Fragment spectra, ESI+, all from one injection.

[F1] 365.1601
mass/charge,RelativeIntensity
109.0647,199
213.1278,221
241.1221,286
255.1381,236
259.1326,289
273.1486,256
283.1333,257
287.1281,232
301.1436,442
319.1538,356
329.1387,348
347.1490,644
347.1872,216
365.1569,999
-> No confident match or formula. RT 5.5 min.

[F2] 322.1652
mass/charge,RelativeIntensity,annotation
134.0964,226,C9H12N+
146.0963,640,C10H12N+
154.0499,265,C7H8NO3+
172.1115,209,C12H14N+
187.1353,364,C13H17N+•
188.1432,639,C13H18N+
200.1432,476,C14H18N+
202.1589,344,C14H20N+
214.1590,276,C15H20N+
248.1282,280,C14H18NO3+
276.1594,576,C16H22NO3+
304.1559,374,
304.1912,445,
322.1654,999,precursor
-> C17H24NO5+; most likely C17H23NO5 as [M+H]+. No structure assigned. RT 5.5 min.

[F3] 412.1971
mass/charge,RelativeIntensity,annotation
99.0440,297,C5H7O2+
125.0597,310,C7H9O2+
271.1330,178,C17H19O3+
285.1484,200,C18H21O3+
289.1435,303,C17H21O4+
313.1432,265,C19H21O4+
331.1173,175,C18H19O6+
331.1541,391,C19H23O5+
349.1274,207,C18H21O7+
349.1651,347,C19H25O6+
359.1487,423,C20H23O6+
377.1212,193,
377.1596,999,C20H25O7+
395.1706,454,C20H27O8+
-> C20H30NO8+; most likely C20H26O8 as [M+NH4]+. No structure assigned. RT 5.4 min.

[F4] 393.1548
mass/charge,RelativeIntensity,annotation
109.0647,313,C7H9O+
241.1221,382,C16H17O2+
255.1379,326,C17H19O2+
283.1329,379,C18H19O3+
311.1276,354,C19H19O4+
311.1639,330,
329.1388,646,C19H21O5+
329.1759,336,
347.1499,541,C19H23O6+
357.1331,458,C20H21O6+
357.1705,420,
375.1441,999,C20H23O7+
375.1821,422,
393.1522,801,precursor
-> C20H25O8+; most likely C20H24O8 as [M+H]+. No structure assigned. RT 5.4 min.

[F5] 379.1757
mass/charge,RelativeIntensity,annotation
241.1222,199,C16H17O2+
255.1382,244,C17H19O2+
269.1535,199,C18H21O2+
273.1490,225,C17H21O3+
297.1488,294,C19H21O3+
301.1440,235,C18H21O4+
315.1595,402,C19H23O4+
333.1331,191,C18H21O6+
333.1703,260,C19H25O5+
343.1549,379,C20H23O5+
344.1546,244,
361.1263,277,
361.1646,781,C20H25O6+
379.1733,999,precursor
-> C20H27O7+; most likely C20H26O7 as [M+H]+. No structure assigned. RT 5.4 min.

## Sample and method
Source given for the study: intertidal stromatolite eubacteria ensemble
Instrument: Q Exactive
Preparation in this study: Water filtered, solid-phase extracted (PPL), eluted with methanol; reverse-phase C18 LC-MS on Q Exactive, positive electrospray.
Run details: method: C18 reverse phase, positive ESI, Q Exactive; extract: methanol (100%); site: S5; setting: stromatolite barrage pool; material: pool water (dissolved organic matter)
Title: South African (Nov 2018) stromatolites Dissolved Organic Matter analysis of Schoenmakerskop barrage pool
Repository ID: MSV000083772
